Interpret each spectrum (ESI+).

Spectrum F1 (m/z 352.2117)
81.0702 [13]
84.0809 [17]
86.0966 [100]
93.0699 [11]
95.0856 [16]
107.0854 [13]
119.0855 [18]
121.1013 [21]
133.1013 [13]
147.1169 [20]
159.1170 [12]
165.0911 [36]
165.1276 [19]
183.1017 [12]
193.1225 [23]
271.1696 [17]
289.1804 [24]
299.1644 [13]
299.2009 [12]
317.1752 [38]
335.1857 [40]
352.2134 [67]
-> Fragments: 335.1857 C19H27O5+, 317.1752 C19H25O4+, 289.1804 C18H25O3+, 193.1225 C12H17O2+, 165.0911 C10H13O2+, 121.1013 C9H13+. Ion formula C19H30NO5+; adduct and structure open. RT 8.8 min.

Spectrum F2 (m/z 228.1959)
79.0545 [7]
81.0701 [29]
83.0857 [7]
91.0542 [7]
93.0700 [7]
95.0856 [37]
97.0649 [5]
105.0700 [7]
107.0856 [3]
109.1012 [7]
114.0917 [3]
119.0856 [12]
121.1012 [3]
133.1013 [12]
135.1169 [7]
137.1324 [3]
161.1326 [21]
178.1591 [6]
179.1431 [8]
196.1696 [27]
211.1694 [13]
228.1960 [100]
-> Ion C13H26NO2+, likely [M+H]+ of C13H25NO2; structure open. RT 8.6 min.

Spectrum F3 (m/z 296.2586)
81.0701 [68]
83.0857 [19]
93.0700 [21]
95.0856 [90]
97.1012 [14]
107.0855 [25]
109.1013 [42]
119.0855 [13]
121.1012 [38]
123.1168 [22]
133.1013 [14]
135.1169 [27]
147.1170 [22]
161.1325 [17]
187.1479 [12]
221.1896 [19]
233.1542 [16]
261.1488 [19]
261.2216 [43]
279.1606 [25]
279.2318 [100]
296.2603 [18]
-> Ion formula C18H34NO2+; adduct and structure open. RT 8.8 min.

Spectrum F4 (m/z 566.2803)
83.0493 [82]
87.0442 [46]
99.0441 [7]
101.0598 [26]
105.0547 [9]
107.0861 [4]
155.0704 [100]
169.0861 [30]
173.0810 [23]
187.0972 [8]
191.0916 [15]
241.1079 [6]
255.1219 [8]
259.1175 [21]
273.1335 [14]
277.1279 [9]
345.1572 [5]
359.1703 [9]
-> Ion C25H44NO13+, likely [M+NH4]+ of C25H40O13; structure open. Class: Carboxylic acids and derivatives. RT 8.8 min.

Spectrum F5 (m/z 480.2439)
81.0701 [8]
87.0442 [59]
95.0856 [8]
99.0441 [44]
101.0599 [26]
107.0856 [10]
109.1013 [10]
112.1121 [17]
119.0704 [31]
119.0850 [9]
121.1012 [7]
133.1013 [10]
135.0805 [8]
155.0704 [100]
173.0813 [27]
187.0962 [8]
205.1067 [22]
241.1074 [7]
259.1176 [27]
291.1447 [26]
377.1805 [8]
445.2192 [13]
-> Main product ions: 155.0704 C8H11O3+, 99.0441 C5H7O2+, 87.0442 C4H7O2+. Ion C21H38NO11+, likely [M+NH4]+ of C21H34O11; structure open. RT 8.7 min.

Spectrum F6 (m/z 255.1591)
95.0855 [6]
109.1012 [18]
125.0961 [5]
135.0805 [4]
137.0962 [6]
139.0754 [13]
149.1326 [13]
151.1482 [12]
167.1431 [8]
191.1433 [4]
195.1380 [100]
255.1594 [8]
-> Peaks explained: 195.1380 C12H19O2+, 167.1431 C11H19O+, 151.1482 C11H19+, 149.1326 C11H17+, 139.0754 C8H11O2+, 109.1012 C8H13+. Ion formula C14H23O4+; adduct and structure open. RT 8.6 min.

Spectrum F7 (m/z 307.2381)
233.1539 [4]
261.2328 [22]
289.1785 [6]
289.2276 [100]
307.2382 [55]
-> Ion C18H31N2O2+, likely [M+H]+ of C18H30N2O2; structure open. RT 8.8 min.

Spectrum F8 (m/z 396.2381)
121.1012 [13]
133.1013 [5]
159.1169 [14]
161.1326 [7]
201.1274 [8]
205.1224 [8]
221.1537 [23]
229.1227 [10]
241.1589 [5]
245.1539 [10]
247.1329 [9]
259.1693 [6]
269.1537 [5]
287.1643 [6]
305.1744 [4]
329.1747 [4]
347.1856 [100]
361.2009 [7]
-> Ion C21H34NO6+, likely [M+NH4]+ of C21H30O6; structure open. RT 8.7 min.

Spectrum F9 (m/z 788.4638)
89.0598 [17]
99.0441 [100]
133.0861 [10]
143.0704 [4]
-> Ion C36H70NO17+, likely [M+NH4]+ of C36H66O17; structure open. RT 8.8 min.

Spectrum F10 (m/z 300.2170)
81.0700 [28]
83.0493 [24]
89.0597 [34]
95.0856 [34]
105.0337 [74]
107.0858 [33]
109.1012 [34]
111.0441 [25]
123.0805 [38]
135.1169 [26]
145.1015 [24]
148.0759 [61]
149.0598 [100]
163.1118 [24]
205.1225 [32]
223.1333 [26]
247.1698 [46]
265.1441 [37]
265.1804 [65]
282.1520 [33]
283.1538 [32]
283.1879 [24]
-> Ion formula C16H30NO4+; adduct and structure open. RT 8.6 min.

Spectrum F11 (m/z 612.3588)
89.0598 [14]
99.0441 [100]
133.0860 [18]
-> Ion C28H54NO13+, likely [M+NH4]+ of C28H50O13; structure open. Class: Carboxylic acids and derivatives. RT 8.7 min.

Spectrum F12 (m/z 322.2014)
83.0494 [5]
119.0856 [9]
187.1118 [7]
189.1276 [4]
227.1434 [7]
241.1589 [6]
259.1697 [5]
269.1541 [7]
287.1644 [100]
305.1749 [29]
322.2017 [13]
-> Assigned ions: 305.1749 C18H25O4+, 287.1644 C18H23O3+, 119.0856 C9H11+. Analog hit: Psilostachyin B | C=C1C(=O)OC2C1CCC(C)=C1CCC(=O)OC12C | [M+NH4]+ | delta +42.0470 | +C3H6. That gives C18H24O4 ([M+NH4]+). The scaffold is a hypothesis. RT 8.6 min.

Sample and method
Source given for the study: environmental samples
Mass spectrometer: Q Exactive
Study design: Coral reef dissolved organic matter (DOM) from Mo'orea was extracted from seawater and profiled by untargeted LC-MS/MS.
Material: seawater DOM (PPL extract)
Method: Q Exactive LC-MS/MS, PPL extract
Setting: coral reef, Mo'orea
Data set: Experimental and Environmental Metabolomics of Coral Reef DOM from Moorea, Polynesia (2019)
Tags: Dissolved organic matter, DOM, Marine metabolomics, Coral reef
